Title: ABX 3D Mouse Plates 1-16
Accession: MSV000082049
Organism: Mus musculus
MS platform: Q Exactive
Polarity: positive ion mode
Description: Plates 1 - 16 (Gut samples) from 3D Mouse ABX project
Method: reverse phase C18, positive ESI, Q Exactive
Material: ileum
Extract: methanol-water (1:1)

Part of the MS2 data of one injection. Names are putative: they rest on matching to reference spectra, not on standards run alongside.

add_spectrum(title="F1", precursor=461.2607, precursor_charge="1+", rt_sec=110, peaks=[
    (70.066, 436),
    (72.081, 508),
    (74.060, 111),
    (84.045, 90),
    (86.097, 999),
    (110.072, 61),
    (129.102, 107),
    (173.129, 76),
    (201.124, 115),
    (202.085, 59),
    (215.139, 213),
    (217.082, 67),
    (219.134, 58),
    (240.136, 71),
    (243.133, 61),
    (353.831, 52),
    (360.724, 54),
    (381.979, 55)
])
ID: Ion C20H37N4O8+, likely [M+H]+ of C20H36N4O8; structure open. Confidence 0.96.
Assigned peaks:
  70.066: C4H8N+
  72.081: C4H10N+
  74.060: C3H8NO+
  84.045: C4H6NO+
  86.097: C5H12N+
  110.072: C5H8N3+
  129.102: C6H13N2O+
  173.129: C8H17N2O2+
  201.124: C9H17N2O3+
  215.139: C10H19N2O3+
  217.082: C8H13N2O5+
  219.134: C9H19N2O4+
  243.133: C11H19N2O4+

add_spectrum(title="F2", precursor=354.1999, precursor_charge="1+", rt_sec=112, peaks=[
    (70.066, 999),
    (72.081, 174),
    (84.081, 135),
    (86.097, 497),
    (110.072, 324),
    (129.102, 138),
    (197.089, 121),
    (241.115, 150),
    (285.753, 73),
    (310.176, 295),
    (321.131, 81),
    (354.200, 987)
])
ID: Ion C15H29N3NaO5+, likely [M+Na]+ of C15H29N3O5; structure open. This ion alone may not settle the call. Confidence 0.91.
Assigned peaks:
  70.066: C4H8N+
  72.081: C4H10N+
  84.081: C5H10N+
  86.097: C5H12N+
  110.072: C5H8N3+
  129.102: C6H13N2O+
  197.089: C7H14N2NaO3+ loss of C8H15NO2
  241.115: C9H18N2NaO4+ loss of C6H11NO
  354.200: precursor

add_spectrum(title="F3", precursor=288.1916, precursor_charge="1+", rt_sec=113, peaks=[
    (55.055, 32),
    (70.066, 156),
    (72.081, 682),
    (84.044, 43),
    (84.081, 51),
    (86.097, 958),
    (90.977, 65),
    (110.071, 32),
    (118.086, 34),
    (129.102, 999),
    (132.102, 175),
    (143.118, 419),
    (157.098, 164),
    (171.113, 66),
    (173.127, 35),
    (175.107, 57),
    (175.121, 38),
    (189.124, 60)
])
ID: Ion C13H26N3O4+, likely [M+H]+ of C13H25N3O4; structure open. Confidence 1.00.
Structure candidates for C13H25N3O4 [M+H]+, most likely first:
  Gly-Ile-Val, CCC(C)C(NC(=O)CN)C(=O)NC(C(=O)O)C(C)C: 0.07
  Gly-Val-Ile, CCC(C)C(NC(=O)C(NC(=O)CN)C(C)C)C(=O)O: 0.06
  something else: 0.87
Assigned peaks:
  70.066: C4H8N+
  72.081: C4H10N+
  84.044: C4H6NO+
  84.081: C5H10N+
  86.097: C5H12N+
  129.102: C6H13N2O+ loss of C7H13NO3
  132.102: C6H14NO2+ loss of C7H12N2O2
  143.118: C7H15N2O+ loss of C6H11NO3
  157.098: C7H13N2O2+ loss of C6H13NO2
  171.113: C8H15N2O2+ loss of C5H11NO2
  175.107: C7H15N2O3+ loss of C6H11NO
  189.124: C8H17N2O3+ loss of C5H9NO

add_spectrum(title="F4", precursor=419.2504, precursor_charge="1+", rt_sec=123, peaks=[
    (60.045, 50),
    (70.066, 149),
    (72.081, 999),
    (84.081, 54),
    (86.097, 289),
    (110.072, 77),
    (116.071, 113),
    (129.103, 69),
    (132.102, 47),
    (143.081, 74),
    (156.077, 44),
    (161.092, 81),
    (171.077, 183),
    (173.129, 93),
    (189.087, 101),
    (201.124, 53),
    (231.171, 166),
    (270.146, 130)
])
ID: Ion C18H35N4O7+, likely [M+H]+ of C18H34N4O7; structure open. Class: Carboxylic acids and derivatives. Confidence 0.97.
Structure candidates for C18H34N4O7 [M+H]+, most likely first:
  CC(C)CC(NC(=O)C(NC(=O)C(NC(=O)C(N)CO)C(C)O)C(C)C)C(=O)O: 0.22
  CCC(C)C(NC(=O)C(NC(=O)C(NC(=O)C(N)CO)C(C)O)C(C)C)C(=O)O (in silico): 0.03
  something else: 0.75
Assigned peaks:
  60.045: C2H6NO+
  70.066: C4H8N+
  72.081: C4H10N+
  84.081: C5H10N+
  86.097: C5H12N+
  110.072: C5H8N3+
  116.071: C5H10NO2+
  129.103: C6H13N2O+
  132.102: C6H14NO2+
  143.081: C6H11N2O2+
  156.077: C6H10N3O2+
  161.092: C6H13N2O3+
  171.077: C7H11N2O3+
  173.129: C8H17N2O2+
  189.087: C7H13N2O4+
  201.124: C9H17N2O3+
  231.171: C11H23N2O3+ loss of C7H12N2O4
  270.146: C12H20N3O4+ loss of C6H15NO3

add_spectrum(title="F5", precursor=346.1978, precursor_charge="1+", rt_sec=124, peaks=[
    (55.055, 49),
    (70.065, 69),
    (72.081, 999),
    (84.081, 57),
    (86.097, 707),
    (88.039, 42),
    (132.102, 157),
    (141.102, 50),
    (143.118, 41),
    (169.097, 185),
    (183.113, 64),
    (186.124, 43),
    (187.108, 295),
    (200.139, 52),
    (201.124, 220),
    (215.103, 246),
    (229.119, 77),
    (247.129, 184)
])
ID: Ion C15H28N3O6+, likely [M+H]+ of C15H27N3O6; structure open. Class: Polypeptides. Confidence 0.99.
Structure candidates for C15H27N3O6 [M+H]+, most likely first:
  Val-Asp-Ile, CCC(C)C(NC(=O)C(CC(=O)O)NC(=O)C(N)C(C)C)C(=O)O: 0.09
  Val-Asp-Leu, CC(C)CC(NC(=O)C(CC(=O)O)NC(=O)C(N)C(C)C)C(=O)O: 0.07
  something else: 0.84
Assigned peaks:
  55.055: C4H7+
  70.065: C4H8N+
  72.081: C4H10N+
  84.081: C5H10N+
  86.097: C5H12N+
  88.039: C3H6NO2+
  132.102: C6H14NO2+
  141.102: C7H13N2O+
  143.118: C7H15N2O+
  169.097: C8H13N2O2+ loss of C7H15NO4
  183.113: C9H15N2O2+ loss of C6H13NO4
  186.124: C8H16N3O2+ loss of C7H12O4
  187.108: C8H15N2O3+ loss of C7H13NO3
  200.139: C9H18N3O2+ loss of C6H10O4
  201.124: C9H17N2O3+ loss of C6H11NO3
  215.103: C9H15N2O4+ loss of C6H13NO2
  229.119: C10H17N2O4+ loss of C5H11NO2
  247.129: C10H19N2O5+ loss of C5H9NO

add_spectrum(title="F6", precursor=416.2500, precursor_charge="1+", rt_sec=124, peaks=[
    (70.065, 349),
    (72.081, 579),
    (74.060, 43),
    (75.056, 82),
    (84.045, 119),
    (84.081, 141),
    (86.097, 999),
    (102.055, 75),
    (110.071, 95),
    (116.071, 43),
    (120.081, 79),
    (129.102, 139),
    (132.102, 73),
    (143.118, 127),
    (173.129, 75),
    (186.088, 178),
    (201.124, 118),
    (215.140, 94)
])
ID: Ion C18H34N5O6+, likely [M+H]+ of C18H33N5O6; structure open. Confidence 0.97.
Assigned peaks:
  70.065: C4H8N+
  72.081: C4H10N+
  74.060: C3H8NO+
  75.056: C2H7N2O+
  84.045: C4H6NO+
  84.081: C5H10N+
  86.097: C5H12N+
  102.055: C4H8NO2+
  110.071: C5H8N3+
  116.071: C5H10NO2+
  120.081: C8H10N+
  129.102: C6H13N2O+
  132.102: C6H14NO2+
  143.118: C7H15N2O+
  173.129: C8H17N2O2+
  186.088: C7H12N3O3+
  201.124: C9H17N2O3+
  215.140: C10H19N2O3+

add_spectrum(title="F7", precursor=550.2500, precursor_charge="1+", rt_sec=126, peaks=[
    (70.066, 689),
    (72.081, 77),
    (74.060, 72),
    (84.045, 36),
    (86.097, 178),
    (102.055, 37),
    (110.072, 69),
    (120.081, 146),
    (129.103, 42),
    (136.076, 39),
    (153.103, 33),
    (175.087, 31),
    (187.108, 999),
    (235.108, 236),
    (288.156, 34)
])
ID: Composition C25H36N5O9+; not identified further. Class: Polypeptides. Confidence 0.93.
Assigned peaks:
  70.066: C4H8N+
  72.081: C4H10N+
  74.060: C3H8NO+
  86.097: C5H12N+
  110.072: C5H8N3+
  120.081: C8H10N+
  129.103: C6H13N2O+
  187.108: C8H15N2O3+
  235.108: C12H15N2O3+

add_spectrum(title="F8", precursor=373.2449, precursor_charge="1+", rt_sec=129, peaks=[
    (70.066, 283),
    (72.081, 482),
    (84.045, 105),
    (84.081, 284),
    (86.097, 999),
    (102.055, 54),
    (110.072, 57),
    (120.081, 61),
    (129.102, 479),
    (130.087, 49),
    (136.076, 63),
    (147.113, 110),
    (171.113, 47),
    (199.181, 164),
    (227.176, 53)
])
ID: Ion C17H33N4O5+, likely [M+H]+ of C17H32N4O5; structure open. Confidence 0.93.
Assigned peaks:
  70.066: C4H8N+
  72.081: C4H10N+
  84.045: C4H6NO+
  84.081: C5H10N+
  86.097: C5H12N+
  102.055: C4H8NO2+
  110.072: C5H8N3+
  120.081: C8H10N+
  129.102: C6H13N2O+
  130.087: C6H12NO2+
  136.076: C8H10NO+
  147.113: C6H15N2O2+
  171.113: C8H15N2O2+
  199.181: C11H23N2O+ loss of C6H10N2O4
  227.176: C12H23N2O2+ loss of C5H10N2O3

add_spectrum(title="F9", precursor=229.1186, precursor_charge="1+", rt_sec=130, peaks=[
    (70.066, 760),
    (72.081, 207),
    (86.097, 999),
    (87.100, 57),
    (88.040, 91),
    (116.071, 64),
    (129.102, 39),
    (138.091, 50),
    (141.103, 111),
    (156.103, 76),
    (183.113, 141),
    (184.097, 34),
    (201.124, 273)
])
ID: Composition C10H17N2O4+; not identified further. Class: Carboxylic acids and derivatives. Confidence 1.00.
Structure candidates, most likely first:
  CC(C)CC1NC(=O)C(CC(=O)O)NC1=O as [M+H]+: 0.07
  Asp-Ile, CCC(C)C(NC(=O)C(N)CC(=O)O)C(=O)O as [M+H-H2O]+: 0.05
  aspartylleucine, CC(C)CC(NC(=O)C(N)CC(=O)O)C(=O)O as [M+H-H2O]+: 0.04
  something else: 0.84
Assigned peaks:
  70.066: C4H8N+ loss of C6H9NO4
  72.081: C4H10N+ loss of C6H7NO4
  86.097: C5H12N+ loss of C5H5NO4
  88.040: C3H6NO2+ loss of C7H11NO2
  116.071: C5H10NO2+ loss of C5H7NO2
  138.091: C8H12NO+ loss of C2H5NO3
  141.103: C7H13N2O+ loss of C3H4O3
  156.103: C8H14NO2+ loss of C2H3NO2
  183.113: C9H15N2O2+ loss of CH2O2
  201.124: C9H17N2O3+ loss of CO

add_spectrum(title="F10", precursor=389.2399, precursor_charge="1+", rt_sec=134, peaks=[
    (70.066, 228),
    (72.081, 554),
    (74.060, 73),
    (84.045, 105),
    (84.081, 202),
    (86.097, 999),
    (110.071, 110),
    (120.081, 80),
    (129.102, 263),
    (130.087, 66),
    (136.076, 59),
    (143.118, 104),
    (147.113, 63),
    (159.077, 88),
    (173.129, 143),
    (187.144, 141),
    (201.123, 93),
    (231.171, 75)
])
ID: Ion C17H33N4O6+, likely [M+H]+ of C17H32N4O6; structure open. Class: Polypeptides. Confidence 0.96.
Assigned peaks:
  70.066: C4H8N+
  72.081: C4H10N+
  74.060: C3H8NO+
  84.045: C4H6NO+
  84.081: C5H10N+
  86.097: C5H12N+
  110.071: C5H8N3+
  120.081: C8H10N+
  129.102: C6H13N2O+
  130.087: C6H12NO2+
  136.076: C8H10NO+
  143.118: C7H15N2O+
  147.113: C6H15N2O2+
  159.077: C6H11N2O3+
  173.129: C8H17N2O2+
  187.144: C9H19N2O2+
  201.123: C9H17N2O3+ loss of C8H16N2O3
  231.171: C11H23N2O3+ loss of C6H10N2O3

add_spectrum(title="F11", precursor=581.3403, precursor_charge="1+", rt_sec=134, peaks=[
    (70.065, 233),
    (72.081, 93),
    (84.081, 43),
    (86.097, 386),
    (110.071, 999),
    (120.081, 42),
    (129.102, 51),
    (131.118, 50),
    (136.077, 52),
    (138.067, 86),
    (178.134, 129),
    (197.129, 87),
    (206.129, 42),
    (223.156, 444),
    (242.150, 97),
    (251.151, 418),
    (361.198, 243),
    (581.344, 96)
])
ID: Ion C26H45N8O7+, likely [M+H]+ of C26H44N8O7; structure open. Class: Polypeptides. Confidence 0.94.
Structure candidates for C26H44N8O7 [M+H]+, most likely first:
  CC(C)CC(NC(=O)C(N)Cc1cnc[nH]1)C(=O)NC(CCC(N)=O)C(=O)NC(CC(C)C)C(=O)NC(C)C(=O)O (in silico): 0.08
  CC(C)CC(N)C(=O)NC(Cc1cnc[nH]1)C(=O)NC(CCC(N)=O)C(=O)NC(CC(C)C)C(=O)NC(C)C(=O)O (in silico): 0.04
  something else: 0.88
Assigned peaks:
  70.065: C4H8N+
  72.081: C4H10N+
  84.081: C5H10N+
  86.097: C5H12N+
  110.071: C5H8N3+
  120.081: C8H10N+
  129.102: C6H13N2O+
  131.118: C6H15N2O+
  136.077: C8H10NO+
  138.067: C6H8N3O+
  178.134: C10H16N3+
  197.129: C10H17N2O2+
  206.129: C11H16N3O+
  223.156: C11H19N4O+
  242.150: C11H20N3O3+
  581.344: precursor

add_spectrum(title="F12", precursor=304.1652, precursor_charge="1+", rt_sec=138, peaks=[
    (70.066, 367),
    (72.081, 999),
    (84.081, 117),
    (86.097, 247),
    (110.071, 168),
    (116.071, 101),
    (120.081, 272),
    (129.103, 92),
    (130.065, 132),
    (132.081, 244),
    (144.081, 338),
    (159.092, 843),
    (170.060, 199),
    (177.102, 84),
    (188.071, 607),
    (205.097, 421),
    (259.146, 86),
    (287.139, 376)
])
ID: Formula C16H21N3O3, ion [M+H]+. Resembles Val-trp (c1ccc2c(CC(NC(=O)C(N)C(C)C)C(=O)O)c[nH]c2c1) but not peak for peak; possibly an isomer. Class: Organic acids and derivatives > Carboxylic acids and derivatives.
Assigned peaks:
  70.066: C4H8N+
  72.081: C4H10N+
  84.081: C5H10N+
  86.097: C5H12N+
  110.071: C5H8N3+ loss of C11H14O3
  116.071: C5H10NO2+ loss of C11H12N2O
  120.081: C8H10N+ loss of C8H12N2O3
  129.103: C6H13N2O+ loss of C10H9NO2
  130.065: C9H8N+ loss of C7H14N2O3
  132.081: C9H10N+ loss of C7H12N2O3
  144.081: C10H10N+ loss of C6H12N2O3
  159.092: C10H11N2+ loss of C6H11NO3
  170.060: C11H8NO+ loss of C5H14N2O2
  188.071: C11H10NO2+ loss of C5H12N2O
  205.097: C11H13N2O2+ loss of C5H9NO
  287.139: C16H19N2O3+ loss of NH3

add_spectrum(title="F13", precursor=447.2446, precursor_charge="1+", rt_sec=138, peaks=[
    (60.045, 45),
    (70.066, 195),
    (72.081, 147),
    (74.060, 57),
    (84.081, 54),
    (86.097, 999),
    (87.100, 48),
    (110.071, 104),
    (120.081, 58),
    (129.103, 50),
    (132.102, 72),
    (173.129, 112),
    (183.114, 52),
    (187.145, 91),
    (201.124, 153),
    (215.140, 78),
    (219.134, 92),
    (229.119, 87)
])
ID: Ion C19H35N4O8+, likely [M+H]+ of C19H34N4O8; structure open. Class: Polypeptides. Confidence 0.94.
Structure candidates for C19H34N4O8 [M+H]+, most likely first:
  CCC(C)C(NC(=O)C(CO)NC(=O)C(CC(=O)O)NC(=O)C(N)CC(C)C)C(=O)O (in silico): 0.08
  CC(C)CC(N)C(=O)NC(CC(=O)O)C(=O)NC(CO)C(=O)NC(CC(C)C)C(=O)O (in silico): 0.04
  something else: 0.88
Assigned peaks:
  60.045: C2H6NO+
  70.066: C4H8N+
  72.081: C4H10N+
  74.060: C3H8NO+
  84.081: C5H10N+
  86.097: C5H12N+
  110.071: C5H8N3+
  120.081: C8H10N+
  129.103: C6H13N2O+
  132.102: C6H14NO2+
  173.129: C8H17N2O2+
  183.114: C9H15N2O2+
  187.145: C9H19N2O2+
  201.124: C9H17N2O3+
  215.140: C10H19N2O3+
  219.134: C9H19N2O4+
  229.119: C10H17N2O4+

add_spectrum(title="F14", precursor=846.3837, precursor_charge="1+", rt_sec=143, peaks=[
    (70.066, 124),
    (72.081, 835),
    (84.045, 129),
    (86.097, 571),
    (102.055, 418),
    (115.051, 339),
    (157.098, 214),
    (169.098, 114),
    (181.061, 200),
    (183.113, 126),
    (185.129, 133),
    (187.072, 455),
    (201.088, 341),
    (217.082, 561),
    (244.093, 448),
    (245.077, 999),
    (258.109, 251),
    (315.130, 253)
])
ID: Ion C34H56N9O16+, likely [M+H]+ of C34H55N9O16; structure open. Class: Polypeptides. Confidence 0.93.
Assigned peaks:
  70.066: C4H8N+
  72.081: C4H10N+
  84.045: C4H6NO+
  86.097: C5H12N+
  102.055: C4H8NO2+
  115.051: C4H7N2O2+
  157.098: C7H13N2O2+
  169.098: C8H13N2O2+
  181.061: C8H9N2O3+
  183.113: C9H15N2O2+
  185.129: C9H17N2O2+
  201.088: C8H13N2O4+
  217.082: C8H13N2O5+
  244.093: C9H14N3O5+
  245.077: C9H13N2O6+
  258.109: C10H16N3O5+

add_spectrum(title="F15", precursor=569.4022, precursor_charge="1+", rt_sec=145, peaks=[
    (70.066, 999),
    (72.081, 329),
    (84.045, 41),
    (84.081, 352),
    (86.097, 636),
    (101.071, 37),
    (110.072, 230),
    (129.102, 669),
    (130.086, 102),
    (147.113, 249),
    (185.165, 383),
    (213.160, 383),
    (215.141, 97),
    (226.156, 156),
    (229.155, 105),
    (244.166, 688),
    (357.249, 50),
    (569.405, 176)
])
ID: Ion C28H53N6O6+, likely [M+H]+ of C28H52N6O6; structure open. Class: Polypeptides. Confidence 0.99.
Assigned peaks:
  70.066: C4H8N+
  72.081: C4H10N+
  84.045: C4H6NO+
  84.081: C5H10N+
  86.097: C5H12N+
  110.072: C5H8N3+
  129.102: C6H13N2O+
  130.086: C6H12NO2+
  147.113: C6H15N2O2+
  185.165: C10H21N2O+
  213.160: C11H21N2O2+
  226.156: C11H20N3O2+
  229.155: C11H21N2O3+
  244.166: C11H22N3O3+
  357.249: C17H33N4O4+
  569.405: precursor

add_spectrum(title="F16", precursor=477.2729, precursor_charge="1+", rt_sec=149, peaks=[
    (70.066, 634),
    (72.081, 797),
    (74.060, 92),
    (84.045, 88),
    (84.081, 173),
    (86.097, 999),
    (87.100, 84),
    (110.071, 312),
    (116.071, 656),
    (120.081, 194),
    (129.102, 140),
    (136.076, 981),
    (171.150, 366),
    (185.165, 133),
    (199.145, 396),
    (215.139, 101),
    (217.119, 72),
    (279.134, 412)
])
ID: Ion C24H37N4O6+, likely [M+H]+ of C24H36N4O6; structure open. Class: Polypeptides. Confidence 0.98.
Structure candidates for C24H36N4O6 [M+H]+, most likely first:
  CC(C)C(N)C(=O)NC(C(=O)NC(Cc1ccc(O)cc1)C(=O)N1CCCC1C(=O)O)C(C)C (in silico): 0.19
  something else: 0.81
Assigned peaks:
  70.066: C4H8N+
  72.081: C4H10N+
  74.060: C3H8NO+
  84.045: C4H6NO+
  84.081: C5H10N+
  86.097: C5H12N+
  110.071: C5H8N3+
  116.071: C5H10NO2+
  120.081: C8H10N+
  129.102: C6H13N2O+
  136.076: C8H10NO+
  171.150: C9H19N2O+
  185.165: C10H21N2O+
  199.145: C10H19N2O2+
  215.139: C10H19N2O3+
  217.119: C9H17N2O4+
  279.134: C14H19N2O4+ loss of C10H18N2O2

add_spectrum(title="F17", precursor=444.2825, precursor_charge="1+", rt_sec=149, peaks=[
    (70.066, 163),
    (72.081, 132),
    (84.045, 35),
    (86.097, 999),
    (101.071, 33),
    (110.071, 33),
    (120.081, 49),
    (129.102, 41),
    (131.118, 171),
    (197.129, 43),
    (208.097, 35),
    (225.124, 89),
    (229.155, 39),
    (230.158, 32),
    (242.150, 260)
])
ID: Ion C20H38N5O6+, likely [M+H]+ of C20H37N5O6; structure open. Confidence 0.98.
Assigned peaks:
  70.066: C4H8N+
  72.081: C4H10N+
  86.097: C5H12N+
  120.081: C8H10N+
  129.102: C6H13N2O+
  131.118: C6H15N2O+
  197.129: C10H17N2O2+
  225.124: C11H17N2O3+
  242.150: C11H20N3O3+

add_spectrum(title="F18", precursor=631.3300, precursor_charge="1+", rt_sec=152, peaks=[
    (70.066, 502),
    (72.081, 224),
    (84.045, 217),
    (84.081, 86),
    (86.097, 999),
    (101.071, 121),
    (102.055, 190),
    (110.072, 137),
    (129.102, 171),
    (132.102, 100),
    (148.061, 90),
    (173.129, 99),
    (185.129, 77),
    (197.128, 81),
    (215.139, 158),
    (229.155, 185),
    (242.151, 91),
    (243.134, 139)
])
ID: Composition C27H47N6O11+; not identified further. Confidence 0.97.
Assigned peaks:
  70.066: C4H8N+
  72.081: C4H10N+
  84.045: C4H6NO+
  84.081: C5H10N+
  86.097: C5H12N+
  101.071: C4H9N2O+
  102.055: C4H8NO2+
  110.072: C5H8N3+
  129.102: C6H13N2O+
  132.102: C6H14NO2+
  148.061: C5H10NO4+
  173.129: C8H17N2O2+
  185.129: C9H17N2O2+
  197.128: C10H17N2O2+
  215.139: C10H19N2O3+
  229.155: C11H21N2O3+
  242.151: C11H20N3O3+
  243.134: C11H19N2O4+

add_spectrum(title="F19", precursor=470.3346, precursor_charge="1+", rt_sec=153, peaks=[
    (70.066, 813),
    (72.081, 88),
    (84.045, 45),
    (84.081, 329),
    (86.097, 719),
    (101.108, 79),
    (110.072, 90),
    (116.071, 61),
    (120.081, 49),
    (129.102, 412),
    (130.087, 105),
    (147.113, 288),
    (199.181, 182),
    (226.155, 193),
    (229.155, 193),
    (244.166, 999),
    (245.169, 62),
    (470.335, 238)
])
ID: Ion C23H44N5O5+, likely [M+H]+ of C23H43N5O5; structure open. Class: Polypeptides. Confidence 0.99.
Assigned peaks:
  70.066: C4H8N+
  72.081: C4H10N+
  84.045: C4H6NO+
  84.081: C5H10N+
  86.097: C5H12N+
  101.108: C5H13N2+
  110.072: C5H8N3+
  116.071: C5H10NO2+
  120.081: C8H10N+
  129.102: C6H13N2O+
  130.087: C6H12NO2+
  147.113: C6H15N2O2+
  199.181: C11H23N2O+
  226.155: C11H20N3O2+
  229.155: C11H21N2O3+
  244.166: C11H22N3O3+
  470.335: precursor

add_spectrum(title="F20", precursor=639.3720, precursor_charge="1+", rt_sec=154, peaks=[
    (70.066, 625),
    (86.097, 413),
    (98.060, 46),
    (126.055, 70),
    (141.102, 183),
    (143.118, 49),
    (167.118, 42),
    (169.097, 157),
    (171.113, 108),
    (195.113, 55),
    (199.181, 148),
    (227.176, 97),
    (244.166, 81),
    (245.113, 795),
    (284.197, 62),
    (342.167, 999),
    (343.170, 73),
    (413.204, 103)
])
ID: Ion C30H51N6O9+, likely [M+H]+ of C30H50N6O9; structure open. Class: Polypeptides. Confidence 0.99.
Structure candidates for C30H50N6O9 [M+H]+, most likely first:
  CCC(C)C(N)C(=O)NC(C(=O)NC(C)C(=O)N1CCCC1C(=O)N1CCCC1C(=O)NC(CCC(=O)O)C(=O)O)C(C)CC (in silico): 0.08
  CCC(C)C(N)C(=O)NC(CC(C)C)C(=O)NC(C)C(=O)N1CCCC1C(=O)N1CCCC1C(=O)NC(CCC(=O)O)C(=O)O (in silico): 0.03
  something else: 0.89
Assigned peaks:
  70.066: C4H8N+
  86.097: C5H12N+
  98.060: C5H8NO+
  126.055: C6H8NO2+
  141.102: C7H13N2O+
  143.118: C7H15N2O+
  167.118: C9H15N2O+
  169.097: C8H13N2O2+
  171.113: C8H15N2O2+
  195.113: C10H15N2O2+
  199.181: C11H23N2O+
  227.176: C12H23N2O2+
  244.166: C11H22N3O3+
  245.113: C10H17N2O5+
  284.197: C14H26N3O3+
  342.167: C15H24N3O6+
  413.204: C18H29N4O7+
